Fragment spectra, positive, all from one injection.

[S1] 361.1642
    peak 79.0549 122 C6H7+
    peak 91.0547 244 C7H7+
    peak 93.0706 119 C7H9+
    peak 103.0545 102 C8H7+
    peak 105.0702 104 C8H9+
    peak 107.0495 337 C7H7O+
    peak 121.0650 208 C8H9O+
    peak 129.0701 229 C10H9+
    peak 131.0860 120 C10H11+
    peak 135.0805 111 C9H11O+
    peak 137.0596 174 C8H9O2+
    peak 151.0753 199 C9H11O2+
    peak 153.0546 153 C8H9O3+
    peak 157.0649 177 C11H9O+
    peak 161.0596 396 C10H9O2+
    peak 161.0961 96 C11H13O+
    peak 163.0754 159 C10H11O2+ loss of C10H14O4
    peak 166.0625 110 C9H10O3+•
    peak 167.0703 641 C9H11O3+ loss of C11H14O3
    peak 174.0675 118 C11H10O2+•
    peak 175.0752 99 C11H11O2+ loss of C9H14O4
    peak 177.0907 108 C11H13O2+ loss of C9H12O4
    peak 181.0859 1000 C10H13O3+ loss of C10H12O3
    peak 189.0909 878 C12H13O2+ loss of C8H12O4
    peak 195.0802 109 C14H11O+ loss of C6H14O5
    peak 207.1016 164 C12H15O3+ loss of C8H10O3
    peak 225.0913 190 C15H13O2+ loss of C5H12O4
    peak 251.1055 122
    peak 253.0861 167
    peak 257.1172 131 C16H17O3+ loss of C4H8O3
    peak 283.0959 114
    peak 283.1325 124 C18H19O3+ loss of C2H6O3
    peak 285.1114 394
    peak 311.1268 100
    peak 315.1219 196
    peak 317.1385 223 C18H21O5+ loss of C2H4O
Composition C20H25O6+; not identified further. CE 27.5.

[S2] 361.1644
    peak 79.0548 152 C6H7+
    peak 91.0549 321 C7H7+
    peak 93.0703 149 C7H9+
    peak 103.0546 173 C8H7+
    peak 105.0702 155 C8H9+
    peak 107.0495 402 C7H7O+
    peak 117.0705 118 C9H9+
    peak 121.0651 284 C8H9O+
    peak 129.0702 291 C10H9+
    peak 131.0493 152 C9H7O+
    peak 131.0857 139 C10H11+
    peak 137.0597 240 C8H9O2+
    peak 151.0754 243 C9H11O2+
    peak 153.0546 130 C8H9O3+
    peak 157.0649 274 C11H9O+
    peak 161.0598 621 C10H9O2+
    peak 161.0958 141 C11H13O+
    peak 163.0755 262 C10H11O2+ loss of C10H14O4
    peak 165.0702 119 C13H9+ loss of C7H16O6
    peak 166.0625 118 C9H10O3+•
    peak 167.0706 867 C9H11O3+ loss of C11H14O3
    peak 174.0677 186 C11H10O2+•
    peak 181.0859 988 C10H13O3+ loss of C10H12O3
    peak 189.0911 1000 C12H13O2+ loss of C8H12O4
    peak 195.0808 186 C14H11O+ loss of C6H14O5
    peak 197.0968 119 C14H13O+ loss of C6H12O5
    peak 207.1019 219 C12H15O3+ loss of C8H10O3
    peak 223.0757 123
    peak 225.0907 216 C15H13O2+ loss of C5H12O4
    peak 253.0867 193
    peak 257.1181 176 C16H17O3+ loss of C4H8O3
    peak 283.0970 158 C17H15O4+ loss of C3H10O2
    peak 285.1116 321
    peak 315.1208 190
    peak 317.1381 245 C18H21O5+ loss of C2H4O
    peak 361.1638 183 C20H25O6+ precursor
Composition C20H25O6+; not identified further. CE 27.5.

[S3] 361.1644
    peak 79.0549 122 C6H7+
    peak 91.0548 240 C7H7+
    peak 93.0702 124 C7H9+
    peak 103.0547 103 C8H7+
    peak 105.0703 105 C8H9+
    peak 107.0495 339 C7H7O+
    peak 121.0651 215 C8H9O+
    peak 129.0700 268 C10H9+
    peak 131.0489 99 C9H7O+
    peak 131.0860 123 C10H11+
    peak 137.0598 182 C8H9O2+
    peak 151.0754 205 C9H11O2+
    peak 153.0549 136 C8H9O3+
    peak 157.0650 187 C11H9O+
    peak 161.0598 447 C10H9O2+
    peak 161.0959 128 C11H13O+
    peak 163.0755 184 C10H11O2+ loss of C10H14O4
    peak 166.0628 110 C9H10O3+•
    peak 167.0705 705 C9H11O3+ loss of C11H14O3
    peak 174.0677 146 C11H10O2+•
    peak 181.0860 1000 C10H13O3+ loss of C10H12O3
    peak 189.0910 829 C12H13O2+ loss of C8H12O4
    peak 195.0809 132 C14H11O+ loss of C6H14O5
    peak 197.0967 111 C14H13O+ loss of C6H12O5
    peak 207.1014 173 C12H15O3+ loss of C8H10O3
    peak 223.0759 101
    peak 225.0913 193 C15H13O2+ loss of C5H12O4
    peak 253.0864 165
    peak 257.1175 157 C16H17O3+ loss of C4H8O3
    peak 283.0962 148 C17H15O4+ loss of C3H10O2
    peak 283.1324 98
    peak 285.1116 314
    peak 311.1275 105 C19H19O4+ loss of CH6O2
    peak 315.1216 205
    peak 317.1376 207
    peak 361.1609 196
Composition C20H25O6+; not identified further. CE 27.5.

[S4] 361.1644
    peak 79.0550 154 C6H7+
    peak 91.0548 258 C7H7+
    peak 93.0704 105 C7H9+
    peak 103.0546 143 C8H7+
    peak 105.0702 124 C8H9+
    peak 107.0496 335 C7H7O+
    peak 121.0652 231 C8H9O+
    peak 123.0443 105 C7H7O2+
    peak 129.0701 290 C10H9+
    peak 131.0491 136 C9H7O+
    peak 131.0856 117 C10H11+
    peak 137.0595 180 C8H9O2+
    peak 149.0599 94 C9H9O2+
    peak 151.0755 177 C9H11O2+
    peak 153.0547 141 C8H9O3+
    peak 157.0650 170 C11H9O+
    peak 161.0599 502 C10H9O2+
    peak 161.0962 146 C11H13O+
    peak 163.0751 215 C10H11O2+ loss of C10H14O4
    peak 165.0912 114 C10H13O2+ loss of C10H12O4
    peak 167.0704 739 C9H11O3+ loss of C11H14O3
    peak 174.0682 108 C11H10O2+•
    peak 175.0755 105 C11H11O2+ loss of C9H14O4
    peak 177.0911 111 C11H13O2+ loss of C9H12O4
    peak 181.0860 1000 C10H13O3+ loss of C10H12O3
    peak 189.0911 652 C12H13O2+ loss of C8H12O4
    peak 207.1019 175 C12H15O3+ loss of C8H10O3
    peak 225.0910 167 C15H13O2+ loss of C5H12O4
    peak 253.0868 149
    peak 257.1178 169 C16H17O3+ loss of C4H8O3
    peak 283.0963 144 C17H15O4+ loss of C3H10O2
    peak 285.1115 306
    peak 315.1225 209 C18H19O5+ loss of C2H6O
    peak 317.1391 159 C18H21O5+ loss of C2H4O
    peak 343.1531 99
    peak 361.1640 136 C20H25O6+ precursor
Composition C20H25O6+; not identified further. CE 27.5.

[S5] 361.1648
    peak 79.0549 175 C6H7+
    peak 91.0548 321 C7H7+
    peak 93.0705 149 C7H9+
    peak 95.0497 131 C6H7O+
    peak 103.0547 149 C8H7+
    peak 105.0704 142 C8H9+
    peak 107.0496 405 C7H7O+
    peak 121.0651 231 C8H9O+
    peak 129.0700 312 C10H9+
    peak 131.0492 112 C9H7O+
    peak 131.0855 148 C10H11+
    peak 137.0598 269 C8H9O2+
    peak 151.0754 220 C9H11O2+
    peak 153.0548 150 C8H9O3+
    peak 157.0650 210 C11H9O+
    peak 161.0598 566 C10H9O2+
    peak 161.0963 139 C11H13O+
    peak 163.0755 237 C10H11O2+ loss of C10H14O4
    peak 165.0909 106 C10H13O2+ loss of C10H12O4
    peak 167.0705 759 C9H11O3+ loss of C11H14O3
    peak 179.0929 108
    peak 180.0974 126
    peak 181.0859 1000 C10H13O3+ loss of C10H12O3
    peak 189.0911 911 C12H13O2+ loss of C8H12O4
    peak 195.0810 146 C14H11O+ loss of C6H14O5
    peak 197.0965 116 C14H13O+ loss of C6H12O5
    peak 207.1012 251 C12H15O3+ loss of C8H10O3
    peak 225.0909 194 C15H13O2+ loss of C5H12O4
    peak 253.0854 167
    peak 257.1174 140 C16H17O3+ loss of C4H8O3
    peak 283.0965 149 C17H15O4+ loss of C3H10O2
    peak 285.1117 342
    peak 315.1218 222
    peak 317.1381 197 C18H21O5+ loss of C2H4O
    peak 343.1537 116 C20H23O5+ loss of H2O
    peak 361.1613 159 C20H25O6+ precursor
Composition C20H25O6+; not identified further. CE 27.5.

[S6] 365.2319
    peak 55.0185 97 C3H3O+
    peak 55.0551 172 C4H7+
    peak 57.0343 520 C3H5O+
    peak 67.0550 622 C5H7+
    peak 69.0341 102 C4H5O+
    peak 69.0705 209 C5H9+
    peak 79.0548 399 C6H7+
    peak 81.0705 350 C6H9+
    peak 85.0654 410 C5H9O+
    peak 91.0548 278 C7H7+
    peak 93.0704 326 C7H9+
    peak 95.0496 631 C6H7O+
    peak 95.0860 173 C7H11+
    peak 105.0703 233 C8H9+
    peak 107.0495 124 C7H7O+
    peak 107.0857 191 C8H11+
    peak 109.0650 521 C7H9O+
    peak 109.1013 92 C8H13+
    peak 113.0599 1000 C6H9O2+
    peak 117.0702 116 C9H9+
    peak 119.0857 185 C9H11+
    peak 121.0648 87 C8H9O+
    peak 121.1015 141 C9H13+
    peak 131.0854 104 C10H11+
    peak 133.1013 99 C10H13+
    peak 135.0804 319 C9H11O+
    peak 135.1165 87 C10H15+
    peak 145.1012 116 C11H13+
    peak 147.1166 77 C11H15+
    peak 161.0960 81 C11H13O+
    peak 205.0836 242
    peak 217.1586 118 C15H21O+ loss of C6H12O4
    peak 263.1248 101
    peak 273.1850 253 C18H25O2+ loss of C3H8O3
    peak 291.1953 410 C18H27O3+ loss of C3H6O2
    peak 365.2313 576 C21H33O5+ precursor
Composition C21H33O5+; not identified further. CE 27.5.

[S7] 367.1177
    peak 91.0548 30
    peak 118.0417 30
    peak 129.0336 130 C9H5O+
    peak 153.0702 28
    peak 161.0599 32
    peak 165.0700 56 C13H9+
    peak 178.0777 33
    peak 179.0855 34
    peak 189.0547 1000 C11H9O3+ loss of C10H10O3
    peak 190.0581 30
    peak 190.0777 55
    peak 191.0854 36
    peak 202.0782 32
    peak 203.0857 30
    peak 205.1012 46 C16H13+ loss of C5H6O6
    peak 209.0599 32
    peak 213.0541 35
    peak 215.0874 43
    peak 218.0730 35
    peak 233.0962 58 C17H13O+ loss of C4H6O5
    peak 237.0912 47 C16H13O2+ loss of C5H6O4
    peak 239.0704 30
    peak 251.1071 30
    peak 255.0652 81 C15H11O4+ loss of C6H8O2
    peak 261.0911 67 C18H13O2+ loss of C3H6O4
    peak 265.0859 112 C17H13O3+ loss of C4H6O3
    peak 279.1014 67 C18H15O3+ loss of C3H4O3
    peak 289.0858 58 C19H13O3+ loss of C2H6O3
    peak 297.1124 30
    peak 298.0834 103 C17H14O5+•
    peak 307.0961 79
    peak 317.0814 29
    peak 321.1119 31
    peak 335.0910 86
    peak 349.1073 73 C21H17O5+ loss of H2O
    peak 367.1176 297 C21H19O6+ precursor
Composition C21H19O6+; not identified further. CE 27.5.

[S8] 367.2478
    peak 55.0187 42 C3H3O+
    peak 55.0551 218 C4H7+
    peak 57.0343 101 C3H5O+
    peak 67.0551 232 C5H7+
    peak 69.0343 38
    peak 69.0707 179 C5H9+
    peak 71.0863 410 C5H11+
    peak 79.0549 159 C6H7+
    peak 81.0342 97 C5H5O+
    peak 81.0706 198 C6H9+
    peak 83.0498 38
    peak 83.0862 93 C6H11+
    peak 91.0548 96 C7H7+
    peak 93.0705 129 C7H9+
    peak 95.0497 57 C6H7O+
    peak 95.0861 98 C7H11+
    peak 97.1017 105 C7H13+
    peak 99.0809 351 C6H11O+
    peak 105.0701 60 C8H9+
    peak 107.0860 133 C8H11+
    peak 109.1018 85 C8H13+
    peak 119.0857 44 C9H11+
    peak 121.0650 40 C8H9O+
    peak 121.1016 56 C9H13+
    peak 125.0962 94 C8H13O+
    peak 131.0856 43 C10H11+
    peak 133.1015 68 C10H13+
    peak 149.1327 41 C11H17+
    peak 151.1117 41 C10H15O+
    peak 167.1069 44 C10H15O2+
    peak 175.0392 37
    peak 189.1123 69 C9H17O4+ loss of C12H18O
    peak 275.2007 143 C18H27O2+ loss of C3H8O3
    peak 293.2111 1000 C18H29O3+ loss of C3H6O2
    peak 294.2144 63
    peak 367.2483 290 C21H35O5+ precursor
Composition C21H35O5+; not identified further. CE 27.5.

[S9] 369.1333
    peak 103.0546 39
    peak 191.0857 38
    peak 194.0726 54
    peak 199.0753 48 C13H11O2+ loss of C8H10O4
    peak 202.0777 38
    peak 205.0651 43 C15H9O+ loss of C6H12O5
    peak 207.0807 48 C15H11O+ loss of C6H10O5
    peak 218.0720 41
    peak 219.0804 81 C16H11O+ loss of C5H10O5
    peak 220.0883 42
    peak 222.0673 55
    peak 223.0755 34
    peak 231.0804 64 C17H11O+ loss of C4H10O5
    peak 235.0756 73 C16H11O2+ loss of C5H10O4
    peak 237.0903 50
    peak 247.0756 62 C17H11O2+ loss of C4H10O4
    peak 248.0830 66
    peak 249.0909 52 C17H13O2+ loss of C4H8O4
    peak 250.0618 35
    peak 251.0697 48
    peak 261.0915 40 C18H13O2+ loss of C3H8O4
    peak 263.0707 37
    peak 265.0858 142 C17H13O3+ loss of C4H8O3
    peak 266.0933 36
    peak 279.1019 46 C18H15O3+ loss of C3H6O3
    peak 291.1014 124 C19H15O3+ loss of C2H6O3
    peak 293.0813 63 C18H13O4+ loss of C3H8O2
    peak 294.0885 59
    peak 307.0969 61 C19H15O4+ loss of C2H6O2
    peak 309.1116 119
    peak 311.1276 42 C19H19O4+ loss of C2H2O2
    peak 319.0967 66 C20H15O4+ loss of CH6O2
    peak 337.1068 1000 C20H17O5+ loss of CH4O
    peak 338.1126 82
    peak 339.1226 48 C20H19O5+ loss of CH2O
    peak 369.1328 295 C21H21O6+ precursor
Composition C21H21O6+; not identified further. CE 27.5.

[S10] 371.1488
    peak 107.0494 51 C7H7O+
    peak 137.0597 149 C8H9O2+
    peak 167.0704 102 C9H11O3+
    peak 207.0806 48 C15H11O+ loss of C6H12O5
    peak 217.0856 76 C13H13O3+ loss of C8H10O3
    peak 222.0680 53
    peak 233.0962 49 C17H13O+ loss of C4H10O5
    peak 234.0686 56
    peak 235.0761 82 C16H11O2+ loss of C5H12O4
    peak 236.0822 51
    peak 239.0703 50 C15H11O3+ loss of C6H12O3
    peak 249.0910 157 C17H13O2+ loss of C4H10O4
    peak 250.0989 46
    peak 251.0702 54 C16H11O3+ loss of C5H12O3
    peak 252.0781 140 C16H12O3+•
    peak 261.0912 56 C18H13O2+ loss of C3H10O4
    peak 263.0700 59
    peak 264.0779 61
    peak 265.0860 205 C17H13O3+ loss of C4H10O3
    peak 266.0936 102 C17H14O3+•
    peak 277.0860 76 C18H13O3+ loss of C3H10O3
    peak 278.0936 57
    peak 280.0731 135 C17H12O4+•
    peak 281.0810 63 C17H13O4+ loss of C4H10O2
    peak 285.0771 65 C16H13O5+ loss of C5H10O
    peak 293.1172 129 C19H17O3+ loss of C2H6O3
    peak 295.0961 62
    peak 296.1042 74
    peak 300.0991 74
    peak 309.1126 56 C19H17O4+ loss of C2H6O2
    peak 311.1275 89 C19H19O4+ loss of C2H4O2
    peak 321.1130 91 C20H17O4+ loss of CH6O2
    peak 339.1228 1000 C20H19O5+ loss of CH4O
    peak 340.1269 85
    peak 353.1393 94 C21H21O5+ loss of H2O
    peak 371.1491 402 C21H23O6+ precursor
Composition C21H23O6+; not identified further. CE 27.5.

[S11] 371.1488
    peak 69.0343 161 C4H5O+
    peak 79.0550 286 C6H7+
    peak 85.0291 202 C4H5O2+
    peak 91.0544 178 C7H7+
    peak 95.0496 389 C6H7O+
    peak 107.0496 1000 C7H7O+
    peak 109.0287 331 C6H5O2+
    peak 121.0651 159 C8H9O+
    peak 135.0441 642 C8H7O2+
    peak 136.0473 215
    peak 137.0598 939 C8H9O2+
    peak 139.0397 157 C7H7O3+
    peak 149.0598 161 C9H9O2+
    peak 151.0391 274 C8H7O3+
    peak 156.0573 180 C11H8O+•
    peak 159.0809 203 C11H11O+
    peak 165.0548 495 C9H9O3+
    peak 167.0704 735 C9H11O3+
    peak 177.0548 454 C10H9O3+ loss of C11H14O3
    peak 187.0755 258 C12H11O2+ loss of C9H12O4
    peak 195.0653 248 C10H11O4+ loss of C11H12O2
    peak 217.0859 533 C13H13O3+ loss of C8H10O3
    peak 239.0705 200 C15H11O3+ loss of C6H12O3
    peak 247.0970 171 C14H15O4+ loss of C7H8O2
    peak 249.0909 181 C17H13O2+ loss of C4H10O4
    peak 261.0911 278 C18H13O2+ loss of C3H10O4
    peak 263.0703 163
    peak 277.0867 172 C18H13O3+ loss of C3H10O3
    peak 278.0927 211
    peak 285.0756 493 C16H13O5+ loss of C5H10O
    peak 293.1177 188 C19H17O3+ loss of C2H6O3
    peak 300.0992 652 C17H16O5+•
    peak 301.1057 225
    peak 309.1115 235
    peak 321.1118 352
    peak 353.1389 897 C21H21O5+ loss of H2O
Composition C21H23O6+; not identified further. CE 27.5.

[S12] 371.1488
    peak 79.0549 244 C6H7+
    peak 91.0549 192 C7H7+
    peak 95.0497 288 C6H7O+
    peak 107.0494 742 C7H7O+
    peak 109.0287 248 C6H5O2+
    peak 123.0441 139 C7H7O2+
    peak 129.0701 136 C10H9+
    peak 135.0442 136 C8H7O2+
    peak 137.0597 1000 C8H9O2+
    peak 151.0391 227 C8H7O3+
    peak 156.0568 210 C11H8O+•
    peak 159.0805 134 C11H11O+
    peak 165.0547 340 C9H9O3+
    peak 167.0703 629 C9H11O3+
    peak 177.0546 233 C10H9O3+ loss of C11H14O3
    peak 187.0752 267 C12H11O2+ loss of C9H12O4
    peak 189.0912 189 C12H13O2+ loss of C9H10O4
    peak 195.0652 150 C10H11O4+ loss of C11H12O2
    peak 217.0857 613 C13H13O3+ loss of C8H10O3
    peak 233.0959 165 C17H13O+ loss of C4H10O5
    peak 241.0857 153 C15H13O3+ loss of C6H10O3
    peak 247.0972 271 C14H15O4+ loss of C7H8O2
    peak 249.0913 204 C17H13O2+ loss of C4H10O4
    peak 261.0911 262 C18H13O2+ loss of C3H10O4
    peak 263.0702 175
    peak 277.0865 210 C18H13O3+ loss of C3H10O3
    peak 278.0929 202
    peak 285.0751 265
    peak 293.1161 243
    peak 300.0990 306 C17H16O5+•
    peak 301.1071 180 C17H17O5+ loss of C4H6O
    peak 309.1111 193
    peak 321.1125 343 C20H17O4+ loss of CH6O2
    peak 323.0919 137 C19H15O5+ loss of C2H8O
    peak 353.1381 565 C21H21O5+ loss of H2O
    peak 371.1464 281 C21H23O6+ precursor
Composition C21H23O6+; not identified further. CE 27.5.

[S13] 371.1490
    peak 79.0549 123 C6H7+
    peak 91.0548 63 C7H7+
    peak 107.0496 211 C7H7O+
    peak 123.0442 74 C7H7O2+
    peak 129.0702 88 C10H9+
    peak 133.0650 62 C9H9O+
    peak 137.0597 216 C8H9O2+
    peak 159.0806 93 C11H11O+
    peak 161.0596 99 C10H9O2+
    peak 167.0704 1000 C9H11O3+
    peak 175.0755 282 C11H11O2+ loss of C10H12O4
    peak 187.0755 247 C12H11O2+ loss of C9H12O4
    peak 191.0704 61 C11H11O3+ loss of C10H12O3
    peak 199.0757 89 C13H11O2+ loss of C8H12O4
    peak 217.0862 145 C13H13O3+ loss of C8H10O3
    peak 219.0804 61 C16H11O+ loss of C5H12O5
    peak 233.0956 78 C17H13O+ loss of C4H10O5
    peak 234.0676 63
    peak 235.0751 76 C16H11O2+ loss of C5H12O4
    peak 249.0905 121
    peak 252.0787 93
    peak 261.0908 107 C18H13O2+ loss of C3H10O4
    peak 263.0702 75
    peak 265.0858 67 C17H13O3+ loss of C4H10O3
    peak 277.0862 112 C18H13O3+ loss of C3H10O3
    peak 281.1175 115 C18H17O3+ loss of C3H6O3
    peak 285.0759 78 C16H13O5+ loss of C5H10O
    peak 293.1172 97 C19H17O3+ loss of C2H6O3
    peak 300.0993 151 C17H16O5+•
    peak 307.0960 66
    peak 309.1114 148
    peak 321.1116 153
    peak 339.1227 347 C20H19O5+ loss of CH4O
    peak 341.1390 129 C20H21O5+ loss of CH2O
    peak 353.1377 194
    peak 371.1486 284 C21H23O6+ precursor
Best ion formula, uncertain: C21H23O6+. CE 27.5.

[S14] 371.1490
    peak 69.0343 73 C4H5O+
    peak 85.0291 134 C4H5O2+
    peak 103.0549 63 C8H7+
    peak 107.0498 89 C7H7O+
    peak 135.0805 68 C9H11O+
    peak 137.0598 74 C8H9O2+
    peak 145.0500 54 C6H9O4+
    peak 165.1275 104 C11H17O+
    peak 167.0706 180 C9H11O3+
    peak 191.1432 171 C13H19O+ loss of C8H4O5
    peak 206.0729 58
    peak 222.0673 54
    peak 234.0681 54
    peak 235.0753 77 C16H11O2+ loss of C5H12O4
    peak 249.0912 173 C17H13O2+ loss of C4H10O4
    peak 251.0709 62 C16H11O3+ loss of C5H12O3
    peak 252.0780 133 C16H12O3+•
    peak 264.0771 62
    peak 265.0857 206 C17H13O3+ loss of C4H10O3
    peak 266.0930 108
    peak 277.0866 69 C18H13O3+ loss of C3H10O3
    peak 280.0736 132 C17H12O4+•
    peak 281.0807 63 C17H13O4+ loss of C4H10O2
    peak 293.1179 144 C19H17O3+ loss of C2H6O3
    peak 295.0962 62 C18H15O4+ loss of C3H8O2
    peak 296.1046 113 C18H16O4+•
    peak 300.0999 85
    peak 309.1129 75 C19H17O4+ loss of C2H6O2
    peak 311.1270 97
    peak 312.1257 73
    peak 321.1124 108 C20H17O4+ loss of CH6O2
    peak 339.1227 1000 C20H19O5+ loss of CH4O
    peak 340.1267 103
    peak 341.1397 59 C20H21O5+ loss of CH2O
    peak 353.1380 81 C21H21O5+ loss of H2O
    peak 371.1500 493 C21H23O6+ precursor
Composition C21H23O6+; not identified further. CE 27.5.

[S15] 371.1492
    peak 69.0343 225 C4H5O+
    peak 79.0549 296 C6H7+
    peak 85.0291 179 C4H5O2+
    peak 91.0540 192 C7H7+
    peak 95.0497 441 C6H7O+
    peak 103.0548 179 C8H7+
    peak 107.0496 1000 C7H7O+
    peak 109.0288 365 C6H5O2+
    peak 121.0651 174 C8H9O+
    peak 123.0445 160 C7H7O2+
    peak 131.0496 160 C9H7O+
    peak 135.0441 353 C8H7O2+
    peak 137.0598 807 C8H9O2+
    peak 139.0387 160 C7H7O3+
    peak 149.0598 257 C9H9O2+
    peak 151.0392 380 C8H7O3+
    peak 156.0574 168 C11H8O+•
    peak 159.0805 241 C11H11O+
    peak 165.0548 654 C9H9O3+
    peak 167.0702 720 C9H11O3+
    peak 175.0754 190 C11H11O2+ loss of C10H12O4
    peak 177.0549 392 C10H9O3+ loss of C11H14O3
    peak 187.0752 439 C12H11O2+ loss of C9H12O4
    peak 195.0647 187 C10H11O4+ loss of C11H12O2
    peak 209.0807 166 C11H13O4+ loss of C10H10O2
    peak 217.0856 502 C13H13O3+ loss of C8H10O3
    peak 218.0728 145 C16H10O+•
    peak 249.0907 191 C17H13O2+ loss of C4H10O4
    peak 261.0924 174 C18H13O2+ loss of C3H10O4
    peak 277.0858 168 C18H13O3+ loss of C3H10O3
    peak 309.1114 169
    peak 321.1131 215 C20H17O4+ loss of CH6O2
    peak 326.1144 152
    peak 341.1378 193
    peak 353.1382 481 C21H21O5+ loss of H2O
    peak 371.1532 352 C21H23O6+ precursor
Formula only (level 4): ion C21H23O6+; adduct uncertain. CE 27.5.

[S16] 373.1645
    peak 55.0551 145 C4H7+
    peak 67.0551 403 C5H7+
    peak 79.0550 602 C6H7+
    peak 81.0342 200 C5H5O+
    peak 81.0706 313 C6H9+
    peak 91.0549 645 C7H7+
    peak 93.0704 280 C7H9+
    peak 95.0498 161 C6H7O+
    peak 95.0862 153 C7H11+
    peak 105.0703 287 C8H9+
    peak 119.0858 191 C9H11+
    peak 129.0700 227 C10H9+
    peak 131.0858 159 C10H11+
    peak 133.1011 286 C10H13+
    peak 147.1168 205 C11H15+
    peak 157.0651 144 C11H9O+
    peak 157.1015 159 C12H13+
    peak 159.0441 163 C10H7O2+
    peak 161.0235 348 C9H5O3+
    peak 163.0392 825 C9H7O3+
    peak 173.0229 251
    peak 173.0607 139 C11H9O2+
    peak 175.1121 229 C12H15O+ loss of C9H10O5
    peak 176.1192 327 C12H16O+•
    peak 177.1273 142 C12H17O+ loss of C9H8O5
    peak 185.0602 167 C12H9O2+ loss of C9H16O4
    peak 187.0391 487 C11H7O3+ loss of C10H18O3
    peak 199.0393 281 C12H7O3+ loss of C9H18O3
    peak 213.0547 785 C13H9O3+ loss of C8H16O3
    peak 225.0544 252 C14H9O3+ loss of C7H16O3
    peak 231.0653 230 C13H11O4+ loss of C8H14O2
    peak 239.0707 247 C15H11O3+ loss of C6H14O3
    peak 309.1488 157 C20H21O3+ loss of CH2O2 + H2O
    peak 319.1334 208 C21H19O3+ loss of 3 H2O
    peak 337.1440 1000 C21H21O4+ loss of 2 H2O
    peak 355.1533 317
Best ion formula, uncertain: C21H25O6+. CE 27.5.

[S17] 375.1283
    peak 79.0547 185 C6H7+
    peak 95.0497 432 C6H7O+
    peak 103.0551 131 C8H7+
    peak 107.0498 1000 C7H7O+
    peak 109.0286 200 C6H5O2+
    peak 125.0233 156 C6H5O3+
    peak 149.0592 183 C9H9O2+
    peak 151.0388 688 C8H7O3+
    peak 177.0547 213 C10H9O3+ loss of C6H14O7
    peak 195.0656 411 C10H11O4+ loss of C6H12O6
    peak 213.0745 157
    peak 238.7726 113
    peak 364.0064 106
Likely formula C16H22O10 ([M+H]+, ion C16H23O10+). CE 27.5.
Ranked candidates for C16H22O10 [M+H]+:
  Secologanate, C=CC1C(OC2OC(CO)C(O)C(O)C2O)OC=C(C(=O)O)C1CC=O: 0.10
  Secologanic acid, C=CC1C(OC2OC(CO)C(O)C(O)C2O)OC=C2C(=O)OC(O)CC21: 0.04
  something else: 0.86

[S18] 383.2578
    peak 55.0550 166 C4H7+
    peak 67.0551 368 C5H7+
    peak 79.0549 390 C6H7+
    peak 81.0706 395 C6H9+
    peak 91.0548 467 C7H7+
    peak 93.0705 1000 C7H9+
    peak 95.0496 197 C6H7O+
    peak 95.0862 399 C7H11+
    peak 105.0703 882 C8H9+
    peak 107.0859 486 C8H11+
    peak 109.0652 263 C7H9O+
    peak 109.1014 282 C8H13+
    peak 119.0859 595 C9H11+
    peak 121.0649 168 C8H9O+
    peak 121.1015 493 C9H13+
    peak 123.0810 311 C8H11O+
    peak 131.0857 307 C10H11+
    peak 133.1013 392 C10H13+
    peak 135.0807 259 C9H11O+
    peak 142.0777 186 C11H10+•
    peak 143.0857 224 C11H11+
    peak 145.1011 393 C11H13+
    peak 147.0805 247 C10H11O+
    peak 147.1168 170 C11H15+
    peak 149.0957 219 C10H13O+
    peak 151.0754 434
    peak 157.1013 427 C12H13+
    peak 159.1171 154 C12H15+
    peak 161.0960 221 C11H13O+
    peak 165.0912 397
    peak 175.1119 249 C12H15O+
    peak 185.1331 236 C14H17+ loss of C11H18O3
    peak 203.1430 337 C14H19O+ loss of C11H16O2
    peak 221.1537 820
    peak 365.2482 162
    peak 383.2579 839 C25H35O3+ precursor
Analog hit: 5-[2-(furan-3-yl)ethyl]-8-hydroxy-5,6,8a-trimethyl-3,4,4a,6,7,8-hexahydronaphthalene-1-carboxylic acid | CC1CC(O)C2(C)C(C(=O)O)=CCCC2C1(C)CCc1ccoc1 | [M+H-H2O]+ | delta +68.0626 | +C5H8. 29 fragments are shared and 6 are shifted. Ion formula C25H35O3+. The link is tentative. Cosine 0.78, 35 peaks. CE 27.5.

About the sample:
Study organism: Lonicera japonica
Mass spectrometer: Q Exactive
Data set: Reference metabolome of Lonicera japonica, several tissues, redundant spectra removed
